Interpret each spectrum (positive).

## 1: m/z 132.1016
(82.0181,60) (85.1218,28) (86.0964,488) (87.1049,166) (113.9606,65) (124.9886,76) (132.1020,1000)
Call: C6H14NO2+; most likely C6H13NO2 as [M+H]+. No structure assigned. Class: Carboxylic acids and derivatives. Elutes at 324 s.
Peak assignments: 132.1020 C6H14NO2+ (precursor); 86.0964 C5H12N+ (loss of CH2O2)
Possible structures for C6H13NO2 [M+H]+ (probability): Isoleucine, CCC(C)C(N)C(=O)O, p=0.14; Leucine, CC(C)CC(N)C(=O)O, p=0.05; other, p=0.81

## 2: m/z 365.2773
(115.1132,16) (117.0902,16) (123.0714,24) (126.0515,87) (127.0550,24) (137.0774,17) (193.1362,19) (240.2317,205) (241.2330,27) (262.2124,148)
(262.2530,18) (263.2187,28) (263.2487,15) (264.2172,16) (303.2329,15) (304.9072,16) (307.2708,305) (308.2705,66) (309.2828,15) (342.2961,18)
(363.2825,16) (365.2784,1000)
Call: Lauramidopropyl betaine, CCCCCCCCCCCC(=O)NCCC[N+](C)(C)CC(=O)[O-] or a close isomer (C19H38N2O3, [M+Na]+). Class: Carboxylic acids and derivatives. Elutes at 284 s.
Peak assignments: 365.2784 C19H38N2NaO3+ (precursor); 307.2708 C17H36N2NaO+ (loss of C2H2O2); 263.2487 C17H31N2+ (loss of C2H7NaO3); 262.2530 C18H32N+ (loss of CH6NNaO3); 262.2124 C15H29NNaO+ (loss of C4H9NO2); 240.2317 C15H30NO+ (loss of C4H8NNaO2); 126.0515 C4H9NNaO2+; 117.0902 C6H13O2+
Possible structures for C19H38N2O3 [M+Na]+ (probability): Lauramidopropyl betaine, CCCCCCCCCCCC(=O)NCCC[N+](C)(C)CC(=O)[O-], p=0.92; other, p=0.08

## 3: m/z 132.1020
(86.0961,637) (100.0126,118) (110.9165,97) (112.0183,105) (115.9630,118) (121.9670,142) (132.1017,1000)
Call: C6H14NO2+; most likely C6H13NO2 as [M+H]+. No structure assigned. Elutes at 503 s.
Peak assignments: 132.1017 C6H14NO2+ (precursor); 86.0961 C5H12N+ (loss of CH2O2)
Possible structures for C6H13NO2 [M+H]+ (probability): Leucine, CC(C)CC(N)C(=O)O, p=0.24; Isoleucine, CCC(C)C(N)C(=O)O, p=0.07; other, p=0.69

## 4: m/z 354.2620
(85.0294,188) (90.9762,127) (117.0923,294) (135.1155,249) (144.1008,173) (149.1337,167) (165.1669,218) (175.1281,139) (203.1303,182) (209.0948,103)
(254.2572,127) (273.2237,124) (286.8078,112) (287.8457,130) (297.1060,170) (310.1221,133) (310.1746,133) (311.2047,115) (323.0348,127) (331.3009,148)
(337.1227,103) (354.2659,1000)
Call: acylcarnitine; CAR 13:2; C20H35NO4; [M+H]+. Elutes at 293 s.
Peak assignments: 354.2659 C20H36NO4+ (precursor); 149.1337 C11H17+; 144.1008 C7H14NO2+; 135.1155 C10H15+; 117.0923 C6H13O2+; 85.0294 C4H5O2+

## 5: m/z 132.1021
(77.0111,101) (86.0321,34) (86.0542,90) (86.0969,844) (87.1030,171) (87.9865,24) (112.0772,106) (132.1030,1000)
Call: C6H14NO2+; most likely C6H13NO2 as [M+H]+. No structure assigned. Elutes at 320 s.
Peak assignments: 132.1030 C6H14NO2+ (precursor); 86.0969 C5H12N+ (loss of CH2O2)
Possible structures for C6H13NO2 [M+H]+ (probability): Leucine, CC(C)CC(N)C(=O)O, p=0.26; Isoleucine, CCC(C)C(N)C(=O)O, p=0.04; other, p=0.70

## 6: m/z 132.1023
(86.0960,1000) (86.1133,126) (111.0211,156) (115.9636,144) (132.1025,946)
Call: C6H14NO2+; most likely C6H13NO2 as [M+H]+. No structure assigned. Class: Carboxylic acids and derivatives. Elutes at 549 s.
Peak assignments: 132.1025 C6H14NO2+ (precursor); 86.0960 C5H12N+ (loss of CH2O2)
Possible structures for C6H13NO2 [M+H]+ (probability): Leucine, CC(C)CC(N)C(=O)O, p=0.27; Isoleucine, CCC(C)C(N)C(=O)O, p=0.06; other, p=0.67

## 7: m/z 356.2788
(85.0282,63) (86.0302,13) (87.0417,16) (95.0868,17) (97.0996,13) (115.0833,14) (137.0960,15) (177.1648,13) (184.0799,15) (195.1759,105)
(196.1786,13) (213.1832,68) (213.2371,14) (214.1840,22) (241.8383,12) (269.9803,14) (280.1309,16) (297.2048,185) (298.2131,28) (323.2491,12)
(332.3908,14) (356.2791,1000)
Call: The ion is C20H38NO4+. Elutes at 315 s.
Peak assignments: 356.2791 C20H38NO4+ (precursor); 297.2048 C17H29O4+ (loss of C3H9N); 213.1832 C13H25O2+ (loss of C7H13NO2); 195.1759 C13H23O+ (loss of C7H15NO3); 177.1648 C13H21+ (loss of C7H17NO4); 137.0960 C9H13O+; 95.0868 C7H11+; 85.0282 C4H5O2+

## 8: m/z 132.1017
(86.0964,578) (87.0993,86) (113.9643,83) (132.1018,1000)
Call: C6H14NO2+; most likely C6H13NO2 as [M+H]+. No structure assigned. Class: Carboxylic acids and derivatives. Elutes at 286 s.
Peak assignments: 132.1018 C6H14NO2+ (precursor); 86.0964 C5H12N+ (loss of CH2O2)
Possible structures for C6H13NO2 [M+H]+ (probability): Leucine, CC(C)CC(N)C(=O)O, p=0.31; Isoleucine, CCC(C)C(N)C(=O)O, p=0.07; other, p=0.62

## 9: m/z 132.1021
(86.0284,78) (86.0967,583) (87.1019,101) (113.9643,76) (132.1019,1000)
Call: C6H14NO2+; most likely C6H13NO2 as [M+H]+. No structure assigned. Class: Carboxylic acids and derivatives. Elutes at 323 s.
Peak assignments: 132.1019 C6H14NO2+ (precursor); 86.0967 C5H12N+ (loss of CH2O2)
Possible structures for C6H13NO2 [M+H]+ (probability): Leucine, CC(C)CC(N)C(=O)O, p=0.31; Isoleucine, CCC(C)C(N)C(=O)O, p=0.07; other, p=0.62

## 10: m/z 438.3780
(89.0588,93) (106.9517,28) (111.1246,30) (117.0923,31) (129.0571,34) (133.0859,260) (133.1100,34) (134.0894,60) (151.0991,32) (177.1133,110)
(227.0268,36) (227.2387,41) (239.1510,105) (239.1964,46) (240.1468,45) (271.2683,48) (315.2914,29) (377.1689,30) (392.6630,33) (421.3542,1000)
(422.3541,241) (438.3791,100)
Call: C23H52NO6+; most likely C23H48O6 as [M+NH4]+. No structure assigned. Elutes at 432 s.
Peak assignments: 438.3791 C23H52NO6+ (precursor); 421.3542 C23H49O6+ (loss of NH3); 227.2387 C15H31O+
Possible structures for C23H48O6 [M+NH4]+ (probability): 2-[2-[2-[2-(2-tridecoxyethoxy)ethoxy]ethoxy]ethoxy]ethanol, CCCCCCCCCCCCCOCCOCCOCCOCCOCCO, p=0.37; CCCCCCCCCCC(C)COCCOCCOCCOCCOCCO (in silico), p=0.03; other, p=0.60

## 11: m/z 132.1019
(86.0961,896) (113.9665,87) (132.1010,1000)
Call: C6H14NO2+; most likely C6H13NO2 as [M+H]+. No structure assigned. Class: Carboxylic acids and derivatives. Elutes at 389 s.
Peak assignments: 132.1010 C6H14NO2+ (precursor); 86.0961 C5H12N+ (loss of CH2O2)
Possible structures for C6H13NO2 [M+H]+ (probability): Leucine, CC(C)CC(N)C(=O)O, p=0.23; Isoleucine, CCC(C)C(N)C(=O)O, p=0.10; other, p=0.67

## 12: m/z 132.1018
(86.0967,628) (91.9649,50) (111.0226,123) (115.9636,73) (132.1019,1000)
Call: C6H14NO2+; most likely C6H13NO2 as [M+H]+. No structure assigned. Class: Carboxylic acids and derivatives. Elutes at 561 s.
Peak assignments: 132.1019 C6H14NO2+ (precursor); 86.0967 C5H12N+ (loss of CH2O2)
Possible structures for C6H13NO2 [M+H]+ (probability): Leucine, CC(C)CC(N)C(=O)O, p=0.27; Isoleucine, CCC(C)C(N)C(=O)O, p=0.06; other, p=0.67

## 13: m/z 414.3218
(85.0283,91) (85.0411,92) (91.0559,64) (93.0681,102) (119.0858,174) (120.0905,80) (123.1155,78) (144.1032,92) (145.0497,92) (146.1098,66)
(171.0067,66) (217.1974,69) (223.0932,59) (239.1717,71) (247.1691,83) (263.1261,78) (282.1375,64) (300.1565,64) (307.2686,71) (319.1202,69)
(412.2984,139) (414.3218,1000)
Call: Fragments are those of a acylcarnitine. Mass fits CAR 16:1;O, C23H43NO5, as [M+H]+. Elutes at 323 s.
Peak assignments: 414.3218 C23H44NO5+ (precursor); 145.0497 C6H9O4+; 144.1032 C7H14NO2+; 123.1155 C9H15+; 119.0858 C9H11+; 85.0283 C4H5O2+

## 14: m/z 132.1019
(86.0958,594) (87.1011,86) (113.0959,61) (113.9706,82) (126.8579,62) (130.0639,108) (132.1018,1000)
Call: C6H14NO2+; most likely C6H13NO2 as [M+H]+. No structure assigned. Class: Carboxylic acids and derivatives. Elutes at 288 s.
Peak assignments: 132.1018 C6H14NO2+ (precursor); 86.0958 C5H12N+ (loss of CH2O2)
Possible structures for C6H13NO2 [M+H]+ (probability): Leucine, CC(C)CC(N)C(=O)O, p=0.26; Isoleucine, CCC(C)C(N)C(=O)O, p=0.03; other, p=0.71

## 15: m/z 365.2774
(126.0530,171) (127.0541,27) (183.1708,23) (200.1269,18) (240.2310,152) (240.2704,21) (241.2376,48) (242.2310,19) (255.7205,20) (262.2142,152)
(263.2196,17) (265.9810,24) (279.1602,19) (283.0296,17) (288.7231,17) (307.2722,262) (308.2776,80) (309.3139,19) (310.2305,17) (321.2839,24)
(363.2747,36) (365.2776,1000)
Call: Lauramidopropyl betaine, CCCCCCCCCCCC(=O)NCCC[N+](C)(C)CC(=O)[O-] or a close isomer (C19H38N2O3, [M+Na]+). Class: Carboxylic acids and derivatives. Elutes at 287 s.
Peak assignments: 365.2776 C19H38N2NaO3+ (precursor); 240.2704 C16H34N+ (loss of C3H4NNaO3); 240.2310 C15H30NO+ (loss of C4H8NNaO2); 126.0530 C4H9NNaO2+
Possible structures for C19H38N2O3 [M+Na]+ (probability): Lauramidopropyl betaine, CCCCCCCCCCCC(=O)NCCC[N+](C)(C)CC(=O)[O-], p=0.92; other, p=0.08

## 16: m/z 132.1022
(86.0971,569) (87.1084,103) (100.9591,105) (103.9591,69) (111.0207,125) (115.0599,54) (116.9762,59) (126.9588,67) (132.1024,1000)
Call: C6H14NO2+; most likely C6H13NO2 as [M+H]+. No structure assigned. Elutes at 500 s.
Peak assignments: 132.1024 C6H14NO2+ (precursor); 86.0971 C5H12N+ (loss of CH2O2)
Possible structures for C6H13NO2 [M+H]+ (probability): Isoleucine, CCC(C)C(N)C(=O)O, p=0.14; Leucine, CC(C)CC(N)C(=O)O, p=0.05; other, p=0.81

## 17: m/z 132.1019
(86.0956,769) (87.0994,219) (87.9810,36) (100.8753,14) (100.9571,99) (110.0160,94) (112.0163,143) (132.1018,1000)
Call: C6H14NO2+; most likely C6H13NO2 as [M+H]+. No structure assigned. Class: Carboxylic acids and derivatives. Elutes at 424 s.
Peak assignments: 132.1018 C6H14NO2+ (precursor); 86.0956 C5H12N+ (loss of CH2O2)
Possible structures for C6H13NO2 [M+H]+ (probability): Leucine, CC(C)CC(N)C(=O)O, p=0.24; Isoleucine, CCC(C)C(N)C(=O)O, p=0.10; other, p=0.66

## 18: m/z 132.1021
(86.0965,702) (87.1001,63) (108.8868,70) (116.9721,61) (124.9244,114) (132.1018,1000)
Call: C6H14NO2+; most likely C6H13NO2 as [M+H]+. No structure assigned. Class: Carboxylic acids and derivatives. Elutes at 537 s.
Peak assignments: 132.1018 C6H14NO2+ (precursor); 86.0965 C5H12N+ (loss of CH2O2)
Possible structures for C6H13NO2 [M+H]+ (probability): Leucine, CC(C)CC(N)C(=O)O, p=0.26; Isoleucine, CCC(C)C(N)C(=O)O, p=0.04; other, p=0.70

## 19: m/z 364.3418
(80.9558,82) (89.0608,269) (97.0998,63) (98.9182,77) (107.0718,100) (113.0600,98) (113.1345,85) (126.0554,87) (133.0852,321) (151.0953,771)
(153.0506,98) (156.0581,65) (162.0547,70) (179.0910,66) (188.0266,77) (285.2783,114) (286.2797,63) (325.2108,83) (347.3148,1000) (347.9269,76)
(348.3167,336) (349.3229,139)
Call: C20H46NO4+; most likely C20H42O4 as [M+NH4]+. No structure assigned. Class: Organooxygen compounds. Elutes at 456 s.
Peak assignments: 347.3148 C20H43O4+ (loss of NH3); 285.2783 C18H37O2+ (loss of C2H9NO2); 151.0953 C6H15O4+; 113.0600 C6H9O2+; 97.0998 C7H13+
Possible structures for C20H42O4 [M+NH4]+ (probability): 2-[2-(2-tetradecoxyethoxy)ethoxy]ethanol, CCCCCCCCCCCCCCOCCOCCOCCO, p=0.47; other, p=0.53

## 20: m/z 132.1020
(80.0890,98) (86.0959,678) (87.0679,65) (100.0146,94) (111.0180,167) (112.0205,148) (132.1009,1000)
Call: C6H14NO2+; most likely C6H13NO2 as [M+H]+. No structure assigned. Class: Carboxylic acids and derivatives. Elutes at 565 s.
Peak assignments: 132.1009 C6H14NO2+ (precursor); 86.0959 C5H12N+ (loss of CH2O2)
Possible structures for C6H13NO2 [M+H]+ (probability): Leucine, CC(C)CC(N)C(=O)O, p=0.25; Isoleucine, CCC(C)C(N)C(=O)O, p=0.10; other, p=0.65

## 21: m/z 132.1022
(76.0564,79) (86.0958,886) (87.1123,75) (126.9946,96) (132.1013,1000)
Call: C6H14NO2+; most likely C6H13NO2 as [M+H]+. No structure assigned. Class: Carboxylic acids and derivatives. Elutes at 392 s.
Peak assignments: 132.1013 C6H14NO2+ (precursor); 86.0958 C5H12N+ (loss of CH2O2)
Possible structures for C6H13NO2 [M+H]+ (probability): Isoleucine, CCC(C)C(N)C(=O)O, p=0.26; Leucine, CC(C)CC(N)C(=O)O, p=0.05; other, p=0.69

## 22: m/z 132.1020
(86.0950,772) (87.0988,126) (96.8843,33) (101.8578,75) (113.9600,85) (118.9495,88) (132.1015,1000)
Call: C6H14NO2+; most likely C6H13NO2 as [M+H]+. No structure assigned. Class: Carboxylic acids and derivatives. Elutes at 356 s.
Peak assignments: 132.1015 C6H14NO2+ (precursor); 86.0950 C5H12N+ (loss of CH2O2)
Possible structures for C6H13NO2 [M+H]+ (probability): Leucine, CC(C)CC(N)C(=O)O, p=0.30; Isoleucine, CCC(C)C(N)C(=O)O, p=0.07; other, p=0.63

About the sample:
Organism: Homo sapiens
Mass spectrometer: maXis
Study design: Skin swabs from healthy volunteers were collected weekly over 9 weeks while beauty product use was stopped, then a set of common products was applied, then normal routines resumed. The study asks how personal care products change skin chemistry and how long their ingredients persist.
Sample: method: C18 positive ESI, maXis Q-TOF; treatment: common beauty products applied; time: week 4; clinical group: healthy; material: skin swab, Armpit
Study: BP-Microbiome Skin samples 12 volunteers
